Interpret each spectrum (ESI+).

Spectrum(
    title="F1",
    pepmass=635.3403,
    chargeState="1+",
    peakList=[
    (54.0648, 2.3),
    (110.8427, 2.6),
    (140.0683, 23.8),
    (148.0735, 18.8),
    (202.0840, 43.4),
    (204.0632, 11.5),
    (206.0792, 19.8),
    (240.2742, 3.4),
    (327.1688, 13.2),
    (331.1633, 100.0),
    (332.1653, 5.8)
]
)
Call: No annotation. Elutes at 4.3 min.

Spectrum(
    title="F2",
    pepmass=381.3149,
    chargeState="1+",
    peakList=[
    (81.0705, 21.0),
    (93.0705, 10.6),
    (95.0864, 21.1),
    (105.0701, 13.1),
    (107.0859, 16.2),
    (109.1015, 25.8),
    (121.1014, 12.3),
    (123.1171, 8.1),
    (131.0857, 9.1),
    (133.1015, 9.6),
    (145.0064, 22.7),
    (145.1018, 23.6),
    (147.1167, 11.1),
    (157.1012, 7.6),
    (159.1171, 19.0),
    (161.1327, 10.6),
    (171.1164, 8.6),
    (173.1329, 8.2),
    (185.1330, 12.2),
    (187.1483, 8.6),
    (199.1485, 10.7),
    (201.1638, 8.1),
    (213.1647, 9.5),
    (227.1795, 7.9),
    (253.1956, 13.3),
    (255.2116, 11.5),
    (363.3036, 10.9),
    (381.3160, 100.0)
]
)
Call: The ion is C27H41O+. Class: Steroids and steroid derivatives. Confidence 0.91. Elutes at 4.4 min.
Candidates, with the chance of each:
  CC(C=CC1CC1C)C1CCC2C3=CC=C4CC(O)CCC4(C)C3CCC21C as [M+H]+ (5%)
  C=C(C)CC=CC(C)C1CCC2C3=CC=C4CC(O)CCC4(C)C3CCC21C as [M+H]+ (5%)
  Secalciferol, C=C1CCC(O)CC1=CC=C1CCCC2(C)C1CCC2C(C)CCC(O)C(C)(C)O as [M+H-2H2O]+ (4%)
  CC(CCC(O)C(C)(C)O)C1CCC2C3=CC=C4CC(O)CCC4(C)C3CCC21C as [M+H-2H2O]+ (4%)
  not listed (82%)
Fragment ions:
  81.0705 C6H9+
  93.0705 C7H9+
  95.0864 C7H11+
  105.0701 C8H9+
  107.0859 C8H11+
  109.1015 C8H13+
  121.1014 C9H13+
  123.1171 C9H15+
  131.0857 C10H11+
  133.1015 C10H13+
  145.1018 C11H13+
  147.1167 C11H15+
  157.1012 C12H13+
  159.1171 C12H15+
  161.1327 C12H17+
  171.1164 C13H15+
  173.1329 C13H17+
  185.1330 C14H17+
  187.1483 C14H19+
  199.1485 C15H19+
  201.1638 C15H21+
  213.1647 C16H21+
  227.1795 C17H23+
  253.1956 C19H25+
  255.2116 C19H27+
  381.3160 precursor

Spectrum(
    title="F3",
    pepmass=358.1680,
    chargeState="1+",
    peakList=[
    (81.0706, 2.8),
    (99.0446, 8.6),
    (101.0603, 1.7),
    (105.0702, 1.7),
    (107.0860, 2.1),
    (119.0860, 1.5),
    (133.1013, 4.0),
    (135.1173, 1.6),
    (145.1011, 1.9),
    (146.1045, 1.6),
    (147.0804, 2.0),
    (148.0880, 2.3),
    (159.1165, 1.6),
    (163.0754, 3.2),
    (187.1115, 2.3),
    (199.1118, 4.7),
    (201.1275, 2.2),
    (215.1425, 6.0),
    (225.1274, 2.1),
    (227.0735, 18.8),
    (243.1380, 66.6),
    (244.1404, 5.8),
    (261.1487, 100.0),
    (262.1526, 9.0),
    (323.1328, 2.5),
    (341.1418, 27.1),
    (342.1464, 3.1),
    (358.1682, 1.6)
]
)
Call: C17H28NO5S+; most likely C17H24O5S as [M+NH4]+. No structure assigned. Confidence 0.97. Elutes at 4.4 min.
Fragment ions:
  99.0446 C5H7O2+
  133.1013 C10H13+
  199.1118 C14H15O+
  227.0735 C11H15O3S+
  243.1380 C16H19O2+
  261.1487 C16H21O3+
  341.1418 C17H25O5S+
  358.1682 precursor

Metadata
Sample origin: Rattus norvegicus
Acquired on: Q Exactive
Study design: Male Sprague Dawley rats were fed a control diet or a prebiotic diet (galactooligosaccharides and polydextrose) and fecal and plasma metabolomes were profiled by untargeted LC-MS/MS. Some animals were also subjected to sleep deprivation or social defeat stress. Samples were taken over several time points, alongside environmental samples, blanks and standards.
This injection: material: feces; latitude and longitude as deposited: 42.06 N, 87.67 W; method: C18 reverse phase, positive mode, Q Exactive; strain: Sprague Dawley; treatment: prebiotic diet (GOS and polydextrose); extract: methanol-water methanol-water (1:1); sleep: sleep deprivation; time: time point 3
Title: ONR Primary - Stool and Plasma
